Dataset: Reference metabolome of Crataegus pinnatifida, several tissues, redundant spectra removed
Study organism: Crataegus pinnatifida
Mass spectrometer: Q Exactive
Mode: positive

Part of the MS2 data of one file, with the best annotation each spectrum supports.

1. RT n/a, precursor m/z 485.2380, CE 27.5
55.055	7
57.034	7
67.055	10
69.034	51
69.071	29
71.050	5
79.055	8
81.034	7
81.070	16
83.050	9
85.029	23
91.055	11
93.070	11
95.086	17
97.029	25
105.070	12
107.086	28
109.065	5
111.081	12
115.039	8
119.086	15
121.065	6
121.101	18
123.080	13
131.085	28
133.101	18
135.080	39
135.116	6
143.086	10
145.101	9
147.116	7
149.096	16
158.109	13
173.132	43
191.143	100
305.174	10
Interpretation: Assigned ions: 191.143 C13H19O+, 173.132 C13H17+, 69.034 C4H5O+. Composition C24H37O10+; not identified further.

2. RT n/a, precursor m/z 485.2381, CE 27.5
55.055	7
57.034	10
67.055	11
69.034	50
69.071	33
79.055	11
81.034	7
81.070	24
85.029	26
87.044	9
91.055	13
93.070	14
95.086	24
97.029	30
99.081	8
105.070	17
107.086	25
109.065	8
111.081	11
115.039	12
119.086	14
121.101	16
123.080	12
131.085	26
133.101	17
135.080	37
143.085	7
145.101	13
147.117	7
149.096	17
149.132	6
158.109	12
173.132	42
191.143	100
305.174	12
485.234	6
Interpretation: Main product ions: 191.143 C13H19O+, 173.132 C13H17+, 135.080 C9H11O+, 97.029 C5H5O2+, 69.071 C5H9+, 69.034 C4H5O+. Composition C24H37O10+; not identified further.

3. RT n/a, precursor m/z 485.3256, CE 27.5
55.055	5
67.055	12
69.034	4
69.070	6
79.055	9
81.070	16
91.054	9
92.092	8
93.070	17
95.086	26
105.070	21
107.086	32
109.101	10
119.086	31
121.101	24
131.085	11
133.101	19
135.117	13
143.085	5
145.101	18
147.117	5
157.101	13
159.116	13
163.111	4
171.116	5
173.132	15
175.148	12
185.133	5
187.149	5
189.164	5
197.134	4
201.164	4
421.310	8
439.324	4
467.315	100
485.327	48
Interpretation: Main product ions: 467.315 C30H43O4+, 107.086 C8H11+. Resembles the [M+H-H2O]+ spectrum of Asiatic Acid (CC1CCC2(C(=O)O)CCC3(C)C(=CCC4C5(C)CC(O)C(O)C(C)(CO)C5CCC43C)C2C1C, m/z 471.3469); the precursor differs by +O -H2. Ion formula C30H45O5+. Reads as CH2 oxidized to a carbonyl. The formula is firmer than the structure.

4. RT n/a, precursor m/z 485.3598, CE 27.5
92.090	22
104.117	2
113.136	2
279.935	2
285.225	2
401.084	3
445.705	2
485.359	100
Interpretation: Unknown.

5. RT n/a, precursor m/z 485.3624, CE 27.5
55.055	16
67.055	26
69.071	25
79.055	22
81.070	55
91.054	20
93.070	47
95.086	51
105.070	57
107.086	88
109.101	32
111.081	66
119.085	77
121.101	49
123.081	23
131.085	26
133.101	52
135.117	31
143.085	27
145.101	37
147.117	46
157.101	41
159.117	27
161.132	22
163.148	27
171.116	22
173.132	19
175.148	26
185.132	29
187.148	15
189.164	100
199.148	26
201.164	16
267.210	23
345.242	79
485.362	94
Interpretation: Fragment formulas: 345.242 C22H33O3+, 189.164 C14H21+, 107.086 C8H11+. Composition C31H49O4+; not identified further.

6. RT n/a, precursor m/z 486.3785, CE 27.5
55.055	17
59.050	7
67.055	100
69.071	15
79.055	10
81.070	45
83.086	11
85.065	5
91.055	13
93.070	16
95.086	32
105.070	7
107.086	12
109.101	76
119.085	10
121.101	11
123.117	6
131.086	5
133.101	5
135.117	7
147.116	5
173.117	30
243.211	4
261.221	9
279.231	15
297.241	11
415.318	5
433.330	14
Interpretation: Assigned ions: 109.101 C8H13+, 81.070 C6H9+, 67.055 C5H7+. C27H52NO6+; most likely C27H48O6 as [M+NH4]+. No structure assigned.

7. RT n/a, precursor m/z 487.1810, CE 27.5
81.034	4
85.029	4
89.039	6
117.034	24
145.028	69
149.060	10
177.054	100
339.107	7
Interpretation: C22H31O12+; most likely C22H30O12 as [M+H]+. No structure assigned.

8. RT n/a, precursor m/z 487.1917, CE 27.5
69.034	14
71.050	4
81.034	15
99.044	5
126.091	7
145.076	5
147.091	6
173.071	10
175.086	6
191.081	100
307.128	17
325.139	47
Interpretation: Fragment formulas: 325.139 C15H21N2O6+, 191.081 C10H11N2O2+. Composition C21H31N2O11+; not identified further.

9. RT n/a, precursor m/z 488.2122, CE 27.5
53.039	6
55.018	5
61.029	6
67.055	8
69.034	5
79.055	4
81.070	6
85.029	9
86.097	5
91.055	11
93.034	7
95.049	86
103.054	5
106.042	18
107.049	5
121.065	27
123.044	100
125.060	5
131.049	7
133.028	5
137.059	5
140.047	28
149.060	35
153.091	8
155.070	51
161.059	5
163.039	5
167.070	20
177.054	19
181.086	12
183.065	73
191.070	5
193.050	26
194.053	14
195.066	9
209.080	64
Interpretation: C22H34NO11+; most likely C22H30O11 as [M+NH4]+. No structure assigned.

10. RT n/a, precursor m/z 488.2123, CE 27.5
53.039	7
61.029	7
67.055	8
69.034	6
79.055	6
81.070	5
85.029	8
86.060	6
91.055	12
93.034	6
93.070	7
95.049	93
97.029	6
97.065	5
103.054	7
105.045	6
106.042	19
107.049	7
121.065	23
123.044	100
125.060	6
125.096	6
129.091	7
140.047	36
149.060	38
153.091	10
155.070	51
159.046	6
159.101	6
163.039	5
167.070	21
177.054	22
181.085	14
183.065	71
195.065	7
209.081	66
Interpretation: Fragment formulas: 123.044 C7H7O2+, 95.049 C6H7O+. C22H34NO11+; most likely C22H30O11 as [M+NH4]+. No structure assigned.

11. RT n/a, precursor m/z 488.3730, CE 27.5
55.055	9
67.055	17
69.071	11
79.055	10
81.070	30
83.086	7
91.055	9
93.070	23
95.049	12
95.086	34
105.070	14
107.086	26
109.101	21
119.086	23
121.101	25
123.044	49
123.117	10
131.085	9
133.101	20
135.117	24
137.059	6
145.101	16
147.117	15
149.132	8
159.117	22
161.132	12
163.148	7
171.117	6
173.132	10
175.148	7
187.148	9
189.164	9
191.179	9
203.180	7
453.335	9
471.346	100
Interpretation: Main product ions: 471.346 C30H47O4+, 123.044 C7H7O2+. C30H50NO4+; most likely C30H46O4 as [M+NH4]+. No structure assigned. Likely class: Prenol lipids.

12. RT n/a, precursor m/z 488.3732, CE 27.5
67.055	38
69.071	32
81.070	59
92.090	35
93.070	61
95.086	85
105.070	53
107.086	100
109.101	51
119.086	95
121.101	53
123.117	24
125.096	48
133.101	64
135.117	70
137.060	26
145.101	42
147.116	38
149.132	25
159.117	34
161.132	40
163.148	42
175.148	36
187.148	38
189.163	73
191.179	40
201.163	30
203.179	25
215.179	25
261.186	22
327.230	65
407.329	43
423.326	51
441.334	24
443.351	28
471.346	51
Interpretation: Assigned ions: 119.086 C9H11+, 107.086 C8H11+. Composition C30H50NO4+; not identified further. Likely class: Prenol lipids.

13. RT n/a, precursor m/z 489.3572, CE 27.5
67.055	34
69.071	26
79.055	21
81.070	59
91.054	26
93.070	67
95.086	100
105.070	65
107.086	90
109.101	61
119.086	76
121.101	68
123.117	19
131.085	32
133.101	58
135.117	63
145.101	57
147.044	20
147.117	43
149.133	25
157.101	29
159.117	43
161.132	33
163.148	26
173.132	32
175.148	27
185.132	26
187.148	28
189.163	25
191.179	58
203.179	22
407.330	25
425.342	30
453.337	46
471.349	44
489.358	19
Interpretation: Fragments: 121.101 C9H13+, 119.086 C9H11+, 107.086 C8H11+, 105.070 C8H9+, 95.086 C7H11+, 93.070 C7H9+. Composition C30H49O5+; not identified further. Likely class: Prenol lipids.

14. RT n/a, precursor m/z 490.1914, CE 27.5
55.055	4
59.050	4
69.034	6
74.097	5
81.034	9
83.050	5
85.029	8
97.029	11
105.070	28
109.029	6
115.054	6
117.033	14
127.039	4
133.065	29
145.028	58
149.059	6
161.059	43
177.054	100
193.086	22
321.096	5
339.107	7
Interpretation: Main product ions: 177.054 C10H9O3+, 161.059 C10H9O2+, 145.028 C9H5O2+, 133.065 C9H9O+. C21H32NO12+; most likely C21H28O12 as [M+NH4]+. No structure assigned.

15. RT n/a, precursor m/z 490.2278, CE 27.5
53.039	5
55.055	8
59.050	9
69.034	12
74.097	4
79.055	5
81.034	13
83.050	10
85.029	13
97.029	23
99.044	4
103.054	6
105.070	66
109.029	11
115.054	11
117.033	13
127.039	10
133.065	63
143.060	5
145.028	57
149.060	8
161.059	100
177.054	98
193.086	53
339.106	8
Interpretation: Fragments: 193.086 C11H13O3+, 177.054 C10H9O3+, 161.059 C10H9O2+, 145.028 C9H5O2+, 133.065 C9H9O+, 105.070 C8H9+. C22H36NO11+; most likely C22H32O11 as [M+NH4]+. No structure assigned.
Structure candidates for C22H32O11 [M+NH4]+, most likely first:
  COc1cc(C=CCO)cc(OC)c1OC1OC(COC(=O)CC(C)(C)O)C(O)C(O)C1O (in silico): 12%
  not listed: 88%

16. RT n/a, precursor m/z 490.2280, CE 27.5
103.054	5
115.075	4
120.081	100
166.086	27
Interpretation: Peaks explained: 166.086 C9H12NO2+, 103.054 C8H7+. Level 4: C22H36NO11+.

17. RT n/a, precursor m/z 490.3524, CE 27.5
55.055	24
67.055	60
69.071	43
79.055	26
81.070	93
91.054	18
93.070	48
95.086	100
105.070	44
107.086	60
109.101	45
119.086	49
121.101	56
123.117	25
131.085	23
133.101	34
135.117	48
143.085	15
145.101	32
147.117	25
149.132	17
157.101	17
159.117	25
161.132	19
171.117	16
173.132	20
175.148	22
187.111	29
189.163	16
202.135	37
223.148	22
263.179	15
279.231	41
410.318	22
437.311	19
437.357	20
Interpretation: Fragment formulas: 107.086 C8H11+, 95.086 C7H11+, 81.070 C6H9+, 67.055 C5H7+. C29H48NO5+; most likely C29H44O5 as [M+NH4]+. No structure assigned.

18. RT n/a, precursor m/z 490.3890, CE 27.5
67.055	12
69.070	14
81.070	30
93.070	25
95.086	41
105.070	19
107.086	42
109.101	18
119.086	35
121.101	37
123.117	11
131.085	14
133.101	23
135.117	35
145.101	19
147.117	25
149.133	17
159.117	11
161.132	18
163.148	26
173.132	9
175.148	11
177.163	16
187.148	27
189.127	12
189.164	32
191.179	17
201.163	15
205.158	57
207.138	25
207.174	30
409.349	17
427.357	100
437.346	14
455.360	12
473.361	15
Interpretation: Assigned ions: 427.357 C29H47O2+, 205.158 C14H21O+. Composition C30H52NO4+; not identified further. Likely class: Prenol lipids.
